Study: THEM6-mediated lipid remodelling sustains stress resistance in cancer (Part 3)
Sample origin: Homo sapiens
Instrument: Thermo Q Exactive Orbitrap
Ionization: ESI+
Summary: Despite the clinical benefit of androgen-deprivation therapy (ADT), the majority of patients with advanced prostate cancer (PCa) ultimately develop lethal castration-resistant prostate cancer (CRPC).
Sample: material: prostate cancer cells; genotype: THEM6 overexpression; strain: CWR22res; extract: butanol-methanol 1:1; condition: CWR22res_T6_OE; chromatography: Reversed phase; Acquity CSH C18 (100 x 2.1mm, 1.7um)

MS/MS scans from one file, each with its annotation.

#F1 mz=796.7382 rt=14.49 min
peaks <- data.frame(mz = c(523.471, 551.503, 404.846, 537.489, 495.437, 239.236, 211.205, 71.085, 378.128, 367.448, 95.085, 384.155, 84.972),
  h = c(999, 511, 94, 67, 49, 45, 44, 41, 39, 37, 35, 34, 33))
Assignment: Lipid: TG 46:0 (C49H94O6, [M+NH4]+).

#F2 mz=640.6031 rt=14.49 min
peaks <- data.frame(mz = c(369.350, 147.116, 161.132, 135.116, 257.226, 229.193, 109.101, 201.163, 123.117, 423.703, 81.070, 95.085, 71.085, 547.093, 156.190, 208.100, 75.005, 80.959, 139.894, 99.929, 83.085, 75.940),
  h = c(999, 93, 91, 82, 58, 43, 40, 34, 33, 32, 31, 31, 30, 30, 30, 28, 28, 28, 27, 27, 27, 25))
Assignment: Main product ions: 369.350 C27H45+, 161.132 C12H17+, 147.116 C11H15+. Fragments are those of a cholesteryl ester. Mass fits CE 16:1, C43H74O2, as [M+NH4]+.

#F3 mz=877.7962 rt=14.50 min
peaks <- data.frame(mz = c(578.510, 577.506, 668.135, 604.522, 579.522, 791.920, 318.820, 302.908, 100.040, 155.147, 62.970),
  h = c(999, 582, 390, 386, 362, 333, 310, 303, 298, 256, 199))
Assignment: Ion formula C54H105N2O6+; adduct and structure open. This ion alone may not settle the call. (p = 0.95)

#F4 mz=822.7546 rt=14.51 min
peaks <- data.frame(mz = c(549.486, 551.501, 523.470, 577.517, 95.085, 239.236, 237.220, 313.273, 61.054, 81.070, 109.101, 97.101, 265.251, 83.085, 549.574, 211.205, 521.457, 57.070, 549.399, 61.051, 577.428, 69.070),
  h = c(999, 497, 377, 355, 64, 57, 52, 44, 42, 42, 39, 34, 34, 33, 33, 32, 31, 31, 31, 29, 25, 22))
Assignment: Lipid: TG 48:1 (C51H96O6, [M+NH4]+).

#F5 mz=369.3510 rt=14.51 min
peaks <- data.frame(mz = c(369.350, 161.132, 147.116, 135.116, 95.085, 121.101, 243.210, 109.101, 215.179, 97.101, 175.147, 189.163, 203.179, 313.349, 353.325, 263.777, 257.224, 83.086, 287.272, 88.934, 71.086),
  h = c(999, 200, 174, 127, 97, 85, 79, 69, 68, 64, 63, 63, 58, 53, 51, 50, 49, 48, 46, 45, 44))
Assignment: Ion formula C27H45+; adduct and structure open. May be an in-source fragment. (p = 1.00)

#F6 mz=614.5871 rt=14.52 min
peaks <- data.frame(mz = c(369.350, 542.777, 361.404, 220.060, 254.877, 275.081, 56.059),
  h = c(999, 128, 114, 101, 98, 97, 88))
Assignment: Level 3: CE 14:0 | C41H72O2 | [M+NH4]+. The spectrum gives chain length, not branching or attachment site.

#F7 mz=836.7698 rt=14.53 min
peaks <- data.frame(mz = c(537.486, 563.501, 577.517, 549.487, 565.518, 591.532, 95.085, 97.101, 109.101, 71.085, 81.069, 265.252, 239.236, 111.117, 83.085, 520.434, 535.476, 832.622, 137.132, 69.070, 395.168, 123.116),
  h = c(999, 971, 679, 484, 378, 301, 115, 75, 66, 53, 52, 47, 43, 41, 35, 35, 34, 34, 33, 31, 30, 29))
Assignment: Lipid: TG 49:1 (C52H98O6, [M+NH4]+). Only the total of carbons and double bonds is known.

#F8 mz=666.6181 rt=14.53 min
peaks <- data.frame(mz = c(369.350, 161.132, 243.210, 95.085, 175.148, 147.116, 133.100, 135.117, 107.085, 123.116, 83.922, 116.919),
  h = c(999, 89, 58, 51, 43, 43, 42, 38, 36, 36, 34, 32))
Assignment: CE 18:2, C45H76O2, [M+NH4]+; cholesteryl ester by its class-specific fragments.
